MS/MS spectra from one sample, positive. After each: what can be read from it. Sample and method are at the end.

spec = Spectrum(spectrum_id="S1", selected_ion_mz=184.0967, precursor_charge="1+", ions={96.0814: (7, "C6H10N+ (loss of C3H4O3)"), 106.0657: (5, "C7H8N+ (loss of C2H6O3)"), 110.0605: (100, "C6H8NO+ (loss of C3H6O2)"), 124.0760: (59, "C7H10NO+ (loss of C2H4O2)"), 134.0602: (5, "C8H8NO+ (loss of CH6O2)"), 152.0708: (61, "C8H10NO2+ (loss of CH4O)"), 156.1020: (4, "C8H14NO2+ (loss of CO)"), 166.0862: (5, "C9H12NO2+ (loss of H2O)"), 184.0970: (67, "precursor")})
Interpretation: Ion formula C9H14NO3+; adduct and structure open. Eluted at 3.0 min.

spec = Spectrum(spectrum_id="S2", selected_ion_mz=183.1013, precursor_charge="1+", ions={81.0707: (14, "C6H9+ (loss of C4H6O3)"), 93.0705: (19, "C7H9+ (loss of C3H6O3)"), 95.0862: (25, "C7H11+ (loss of C3H4O3)"), 97.0654: (22, "C6H9O+ (loss of C4H6O2)"), 99.0446: (100, "C5H7O2+ (loss of C5H8O)"), 109.0652: (15, "C7H9O+ (loss of C3H6O2)"), 109.1016: (18, "C8H13+ (loss of C2H2O3)"), 119.0860: (16, "C9H11+ (loss of CH2O2 + H2O)"), 123.0808: (47, "C8H11O+ (loss of C2H4O2)"), 124.0761: 71, 125.0601: (58, "C7H9O2+ (loss of C3H6O)"), 127.0757: (22, "C7H11O2+ (loss of C3H4O)"), 137.0963: (49, "C9H13O+ (loss of CH2O2)"), 147.0807: (16, "C10H11O+ (loss of 2 H2O)"), 155.1069: (29, "C9H15O2+ (loss of CO)"), 165.0912: (55, "C10H13O2+ (loss of H2O)"), 166.0865: 23, 183.1020: (47, "precursor")})
Interpretation: Ion formula C10H15O3+; adduct and structure open. Eluted at 2.7 min.

spec = Spectrum(spectrum_id="S3", selected_ion_mz=230.1023, precursor_charge="1+", ions={81.0344: (12, "C5H5O+ (loss of C5H11NO4)"), 85.0291: (18, "C4H5O2+ (loss of C6H11NO3)"), 90.0556: (16, "C3H8NO2+ (loss of C7H8O3)"), 99.0447: (15, "C5H7O2+ (loss of C5H9NO3)"), 102.0556: (19, "C4H8NO2+ (loss of C6H8O3)"), 104.0712: (100, "C4H10NO2+ (loss of C6H6O3)"), 109.0289: (9, "C6H5O2+ (loss of C4H11NO3)"), 113.0603: (23, "C6H9O2+ (loss of C4H7NO3)"), 124.0761: (7, "C7H10NO+ (loss of C3H6O4)"), 127.0396: (14, "C6H7O3+ (loss of C4H9NO2)"), 141.0553: (10, "C7H9O3+ (loss of C3H7NO2)"), 152.0700: 7, 152.1436: 11, 170.0815: (65, "C8H12NO3+ (loss of C2H4O2)"), 184.0968: (14, "C9H14NO3+ (loss of CH2O2)"), 198.0764: (74, "C9H12NO4+ (loss of CH4O)"), 212.1280: 6, 230.1024: (8, "precursor")})
Interpretation: C10H16NO5+; most likely C10H15NO5 as [M+H]+. No structure assigned. Eluted at 3.0 min.

spec = Spectrum(spectrum_id="S4", selected_ion_mz=289.1190, precursor_charge="1+", ions={176.0918: 3, 197.1078: (5, "C13H13N2+ (loss of C2H4O4)"), 225.1026: (3, "C14H13N2O+ (loss of CH2O2 + H2O)"), 245.1286: (16, "C14H17N2O2+ (loss of CO2)"), 271.1079: (70, "C15H15N2O3+ (loss of H2O)"), 289.1187: (100, "precursor")})
Interpretation: Ion formula C15H17N2O4+; adduct and structure open. Eluted at 2.7 min.

spec = Spectrum(spectrum_id="S5", selected_ion_mz=388.2542, precursor_charge="1+", ions={87.0447: (5, "C4H7O2+"), 89.0604: (100, "C4H9O2+ (piece *CCOCCO)"), 133.0863: (65, "C6H13O3+ (piece *CCOCCOCCO)"), 177.1125: (18, "C8H17O4+ (piece *CCOCCOCCOCCO)"), 371.2282: (24, "C16H35O9+ (loss of NH3)")})
Interpretation: [M+NH4]+ of C16H34O9: Octaethylene glycol, OCCOCCOCCOCCOCCOCCOCCOCCO. Class: Organooxygen compounds. Eluted at 2.9 min.
Ranked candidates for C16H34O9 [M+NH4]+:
- Octaethylene glycol, OCCOCCOCCOCCOCCOCCOCCOCCO 0.91
- none of these 0.09

spec = Spectrum(spectrum_id="S6", selected_ion_mz=291.1337, precursor_charge="1+", ions={93.0704: (4, "C7H9+ (loss of C8H10N2O4)"), 110.0606: (5, "C6H8NO+ (loss of C9H11NO3)"), 200.0952: 4, 215.1183: (100, "C13H15N2O+ (loss of C2H4O3)"), 231.0297: 4, 231.1159: 9, 241.0968: 12, 245.1290: (5, "C14H17N2O2+ (loss of CH2O2)"), 259.1083: (17, "C14H15N2O3+ (loss of CH4O)"), 273.0849: 4, 273.1239: (33, "C15H17N2O3+ (loss of H2O)"), 274.1082: (6, "C15H16NO4+ (loss of NH3)"), 274.1441: 17, 291.1343: (77, "precursor")})
Interpretation: Ion formula probably C15H19N2O4+. Eluted at 3.0 min.

spec = Spectrum(spectrum_id="S7", selected_ion_mz=300.2029, precursor_charge="1+", ions={89.0604: (100, "C4H9O2+ (piece *CCOCCO)"), 133.0862: (62, "C6H13O3+ (piece *CCOCCOCCO)"), 156.1024: (4, "C8H14NO2+ (loss of C4H16O5)"), 177.1126: 16, 283.1756: (48, "C12H27O7+ (loss of NH3)")})
Interpretation: [M+NH4]+ of C12H26O7: Hexaethylene glycol, OCCOCCOCCOCCOCCOCCO. Eluted at 2.7 min.
Ranked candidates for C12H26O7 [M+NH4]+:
- Hexaethylene glycol, OCCOCCOCCOCCOCCOCCO 0.93
- none of these 0.07

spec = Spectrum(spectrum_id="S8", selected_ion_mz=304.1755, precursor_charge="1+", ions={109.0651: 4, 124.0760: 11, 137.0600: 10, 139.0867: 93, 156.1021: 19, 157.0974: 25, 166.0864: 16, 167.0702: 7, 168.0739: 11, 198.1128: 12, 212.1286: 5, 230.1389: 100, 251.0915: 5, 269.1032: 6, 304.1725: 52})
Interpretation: Not annotated. Eluted at 2.8 min.

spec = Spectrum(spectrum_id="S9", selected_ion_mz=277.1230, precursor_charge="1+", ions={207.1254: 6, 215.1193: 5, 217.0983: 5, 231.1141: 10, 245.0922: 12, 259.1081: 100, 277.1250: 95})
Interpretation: No annotation. Eluted at 2.6 min.

spec = Spectrum(spectrum_id="S10", selected_ion_mz=344.2292, precursor_charge="1+", ions={89.0604: (100, "C4H9O2+ (piece *CCOCCO)"), 133.0862: (68, "C6H13O3+ (piece *CCOCCOCCO)"), 177.1124: (17, "C8H17O4+ (piece *CCOCCOCCOCCO)"), 203.0707: 5, 228.1232: (9, "C11H18NO4+ (loss of C3H16O4)"), 249.0761: 7, 270.1700: 5, 309.0971: 5, 327.2016: (35, "C14H31O8+ (loss of NH3)")})
Interpretation: [M+NH4]+ of C14H30O8: heptaethylene glycol, OCCOCCOCCOCCOCCOCCOCCO. Eluted at 2.8 min.
Ranked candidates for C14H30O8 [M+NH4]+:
- heptaethylene glycol, OCCOCCOCCOCCOCCOCCOCCO 0.93
- none of these 0.07

spec = Spectrum(spectrum_id="S11", selected_ion_mz=346.1497, precursor_charge="1+", ions={85.0289: (18, "C4H5O2+"), 86.0971: 20, 107.0497: (100, "C7H7O+"), 144.0656: 15, 167.0706: (55, "C9H11O3+ (loss of C6H13NO5)"), 184.0610: (15, "C8H10NO4+ (loss of C7H14O4)"), 205.0859: (22, "C12H13O3+ (loss of C3H11NO5)"), 219.1016: 17, 247.0960: 23, 251.0919: (21, "C13H15O5+ (loss of C2H9NO3)"), 265.1077: (31, "C14H17O5+ (loss of CH7NO3)"), 283.1175: 22, 293.1025: (39, "C15H17O6+ (loss of 2 H2O + NH3)"), 293.1388: 26, 311.0759: 18, 311.1131: (48, "C15H19O7+ (loss of H2O + NH3)"), 311.1497: 20, 329.1238: (23, "C15H21O8+ (loss of NH3)")})
Interpretation: Ion formula C15H24NO8+; adduct and structure open. Eluted at 3.0 min.

spec = Spectrum(spectrum_id="S12", selected_ion_mz=352.2122, precursor_charge="1+", ions={91.0549: (9, "C7H7+"), 132.0658: (12, "C5H10NO3+"), 316.1910: (7, "C19H26NO3+ (loss of 2 H2O)"), 334.2016: (100, "C19H28NO4+ (loss of H2O)"), 352.2124: (30, "precursor")})
Interpretation: C19H30NO5+; most likely C19H29NO5 as [M+H]+. No structure assigned. Eluted at 3.0 min.

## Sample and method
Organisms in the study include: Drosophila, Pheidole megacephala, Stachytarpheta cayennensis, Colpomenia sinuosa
Mass spectrometer: Q Exactive
Material: seawater dissolved organic matter
Method: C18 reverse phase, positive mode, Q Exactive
Latitude and longitude as deposited: 21.63 N, 158.05 W
Extract: methanol (100%)
Study: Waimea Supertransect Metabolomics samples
